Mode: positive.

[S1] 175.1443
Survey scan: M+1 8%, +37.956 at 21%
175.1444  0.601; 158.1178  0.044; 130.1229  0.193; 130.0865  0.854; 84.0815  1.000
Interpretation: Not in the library, but it fragments like N-Methyllysine (CNCCCCC(N)C(=O)O) offset by +14.0157 = +CH2. (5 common, 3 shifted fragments) That gives C8H18N2O2 ([M+H]+). Probably one more CH2 (methylated form or homolog); the site is not known. Observed at 13.2 min. Energy setting: 35.
Peak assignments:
- 84.0815 C5H10N+
- 130.0865 C6H12NO2+
- 130.1229 C7H16NO+
- 158.1178 C8H16NO2+
- 175.1444 C8H19N2O2+ precursor

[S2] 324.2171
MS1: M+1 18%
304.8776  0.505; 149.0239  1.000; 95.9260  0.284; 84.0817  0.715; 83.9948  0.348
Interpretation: The ion is C18H30NO4+. Class: Benzene and substituted derivatives. (p = 0.96). Observed at 13.2 min. Energy setting: 35.
Peak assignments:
- 149.0239 C8H5O3+

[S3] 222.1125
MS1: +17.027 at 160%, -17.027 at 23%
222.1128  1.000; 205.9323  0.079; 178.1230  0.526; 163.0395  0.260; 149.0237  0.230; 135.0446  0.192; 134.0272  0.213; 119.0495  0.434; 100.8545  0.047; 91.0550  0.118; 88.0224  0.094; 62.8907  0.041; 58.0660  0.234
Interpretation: The ion is C12H16NO3+. (p = 1.00). Observed at 13.1 min. Energy setting: 35.
Structure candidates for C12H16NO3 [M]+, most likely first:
- C[N+](C)(C)CC(=O)c1ccc(C(=O)O)cc1 (in silico), p=9%
- C[N+](C)(C)C(C(=O)O)C(=O)c1ccccc1 (in silico), p=7%
- not listed, p=84%
Peak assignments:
- 58.0660 C3H8N+
- 91.0550 C7H7+
- 119.0495 C8H7O+
- 135.0446 C8H7O2+
- 149.0237 C8H5O3+
- 163.0395 C9H7O3+
- 178.1230 C11H16NO+
- 222.1128 C12H16NO3+ precursor

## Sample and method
Source: Bacteroides thetaiotaomicron
Mass spectrometer: Thermo Q-Exactive HF
Study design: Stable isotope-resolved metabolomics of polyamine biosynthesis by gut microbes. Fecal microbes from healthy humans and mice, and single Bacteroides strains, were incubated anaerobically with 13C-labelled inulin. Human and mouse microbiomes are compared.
Method: HILIC-HRMS
Treatment: 13C-labelled inulin tracer
Material: microbial cells
Strain: ATCC 29148
Time: 24 h
Project: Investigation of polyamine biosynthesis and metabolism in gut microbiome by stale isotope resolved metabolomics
